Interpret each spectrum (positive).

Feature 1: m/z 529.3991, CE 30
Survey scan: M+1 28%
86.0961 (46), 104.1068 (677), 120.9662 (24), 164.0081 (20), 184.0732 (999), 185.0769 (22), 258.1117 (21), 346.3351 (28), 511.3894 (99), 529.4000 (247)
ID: Precursor ion composition C32H53N2O4+; no structure assigned. Retention time: 3.5 min.
Fragment ions: 86.0961: C5H12N+; 104.1068: C5H14NO+; 184.0732: C9H12O4+•; 511.3894: C32H51N2O3+; 529.4000: C32H53N2O4+ precursor

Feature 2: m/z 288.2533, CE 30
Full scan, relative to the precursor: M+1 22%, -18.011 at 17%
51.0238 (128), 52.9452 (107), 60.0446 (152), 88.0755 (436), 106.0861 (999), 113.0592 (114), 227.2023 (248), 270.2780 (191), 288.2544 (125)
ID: Lauryl diethanolamide, CCCCCCCCCCCC(=O)N(CCO)CCO or a close isomer (C16H33NO3, [M+H]+). (p = 0.95). Retention time: 3.5 min.
Structure candidates for C16H33NO3 [M+H]+, most likely first: Lauryl diethanolamide, CCCCCCCCCCCC(=O)N(CCO)CCO: 15%; not listed: 85%
Fragment ions: 51.0238: C4H3+; 60.0446: C2H6NO+; 88.0755: C4H10NO+; 106.0861: C4H12NO2+; 113.0592: C6H9O2+; 288.2544: C16H34NO3+ precursor

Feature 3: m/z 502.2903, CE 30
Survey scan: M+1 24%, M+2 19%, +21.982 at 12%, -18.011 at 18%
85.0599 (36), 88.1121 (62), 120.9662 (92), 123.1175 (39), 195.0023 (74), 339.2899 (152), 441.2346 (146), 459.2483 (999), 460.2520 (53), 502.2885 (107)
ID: [M+Na]+ of LPE 18:1, C23H46NO7P; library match, given at the level the spectrum supports. (lysophosphatidylethanolamine). Retention time: 3.4 min.
Fragment ions: 195.0023: C3H9NaO6P+; 459.2483: C21H41NaO7P+; 502.2885: C23H46NNaO7P+ precursor

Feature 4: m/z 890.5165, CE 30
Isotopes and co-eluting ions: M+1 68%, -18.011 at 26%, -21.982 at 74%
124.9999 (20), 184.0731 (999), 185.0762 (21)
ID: Unknown. Retention time: 3.4 min.

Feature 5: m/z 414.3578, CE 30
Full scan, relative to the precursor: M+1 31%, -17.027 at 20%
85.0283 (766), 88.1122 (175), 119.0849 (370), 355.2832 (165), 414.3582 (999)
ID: Ion formula C24H48NO4+; adduct and structure open. (p = 0.97). Retention time: 3.4 min.
Fragment ions: 85.0283: C4H5O2+; 88.1122: C5H14N+; 119.0849: C9H11+; 355.2832: C21H39O4+; 414.3582: C24H48NO4+ precursor

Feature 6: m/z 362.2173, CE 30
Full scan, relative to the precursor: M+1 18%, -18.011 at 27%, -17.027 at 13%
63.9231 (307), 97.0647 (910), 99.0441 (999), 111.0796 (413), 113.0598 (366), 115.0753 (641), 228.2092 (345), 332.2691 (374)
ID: Ion formula C17H32NO7+; adduct and structure open. (p = 0.97). Retention time: 3.5 min.
Structure candidates for C17H28O7 [M+NH4]+, most likely first: [6-oxo-6-(2-prop-2-enoyloxyethoxy)hexyl] 6-hydroxyhexanoate, C=CC(=O)OCCOC(=O)CCCCCOC(=O)CCCCCO: 11%; C=CC(=O)OCCCOC(C1COC(C)(C)O1)C1COC(C)(C)O1: 4%; not listed: 85%
Fragment ions: 97.0647: C6H9O+; 99.0441: C5H7O2+; 111.0796: C7H11O+; 113.0598: C6H9O2+; 115.0753: C6H11O2+

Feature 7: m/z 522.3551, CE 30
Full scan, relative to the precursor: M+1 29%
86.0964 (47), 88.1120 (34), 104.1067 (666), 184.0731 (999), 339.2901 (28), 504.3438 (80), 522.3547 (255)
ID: Lipid: LPC 18:1 (C26H52NO7P, [M+H]+). Retention time: 3.5 min.
Fragment ions: 86.0964: C5H12N+; 104.1067: C5H14NO+; 184.0731: C5H15NO4P+; 504.3438: C26H51NO6P+; 522.3547: C26H53NO7P+ precursor

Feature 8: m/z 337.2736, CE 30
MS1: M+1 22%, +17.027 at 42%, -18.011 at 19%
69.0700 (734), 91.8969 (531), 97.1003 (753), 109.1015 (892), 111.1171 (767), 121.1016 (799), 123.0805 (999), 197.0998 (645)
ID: Ion formula C21H37O3+; adduct and structure open. May be an in-source fragment. (p = 0.98). Retention time: 3.5 min.
Fragment ions: 69.0700: C5H9+; 97.1003: C7H13+; 109.1015: C8H13+; 111.1171: C8H15+; 121.1016: C9H13+; 123.0805: C8H11O+

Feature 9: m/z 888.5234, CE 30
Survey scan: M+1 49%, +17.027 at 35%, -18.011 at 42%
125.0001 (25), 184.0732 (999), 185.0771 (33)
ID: No confident match or formula. Retention time: 3.5 min.

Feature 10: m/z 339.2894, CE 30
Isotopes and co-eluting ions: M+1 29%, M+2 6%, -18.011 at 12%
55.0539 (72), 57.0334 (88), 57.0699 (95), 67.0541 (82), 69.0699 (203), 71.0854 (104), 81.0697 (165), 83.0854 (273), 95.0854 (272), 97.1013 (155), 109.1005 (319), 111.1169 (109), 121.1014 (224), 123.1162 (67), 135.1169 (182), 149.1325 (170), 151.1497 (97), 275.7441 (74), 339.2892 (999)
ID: Ion formula C21H39O3+; adduct and structure open. May be an in-source fragment. (p = 1.00). Retention time: 3.4 min.
Fragment ions: 55.0539: C4H7+; 57.0334: C3H5O+; 57.0699: C4H9+; 67.0541: C5H7+; 69.0699: C5H9+; 71.0854: C5H11+; 81.0697: C6H9+; 83.0854: C6H11+; 95.0854: C7H11+; 97.1013: C7H13+; 109.1005: C8H13+; 111.1169: C8H15+; 121.1014: C9H13+; 123.1162: C9H15+; 135.1169: C10H15+; 149.1325: C11H17+; 339.2892: C21H39O3+ precursor

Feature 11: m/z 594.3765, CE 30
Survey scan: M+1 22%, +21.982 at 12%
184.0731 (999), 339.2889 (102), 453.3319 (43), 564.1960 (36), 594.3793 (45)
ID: Ion formula C29H57NO9P+; adduct and structure open. (p = 0.93). Retention time: 3.4 min.
Fragment ions: 184.0731: C5H15NO4P+; 339.2889: C21H39O3+; 453.3319: C23H50O6P+; 594.3793: C29H57NO9P+ precursor

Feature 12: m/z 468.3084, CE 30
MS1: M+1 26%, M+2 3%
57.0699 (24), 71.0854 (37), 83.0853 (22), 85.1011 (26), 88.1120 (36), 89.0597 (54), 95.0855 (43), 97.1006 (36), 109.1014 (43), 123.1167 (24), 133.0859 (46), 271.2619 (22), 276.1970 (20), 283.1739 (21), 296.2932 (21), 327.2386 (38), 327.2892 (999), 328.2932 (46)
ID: Lipid: LPE 17:0 (C22H46NO7P, [M+H]+). Retention time: 3.5 min.
Fragment ions: 89.0597: C4H9O2+; 95.0855: C7H11+; 109.1014: C8H13+; 133.0859: C6H13O3+; 327.2892: C20H39O3+

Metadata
Instrument: Thermo Orbitrap ID-X Tribrid
This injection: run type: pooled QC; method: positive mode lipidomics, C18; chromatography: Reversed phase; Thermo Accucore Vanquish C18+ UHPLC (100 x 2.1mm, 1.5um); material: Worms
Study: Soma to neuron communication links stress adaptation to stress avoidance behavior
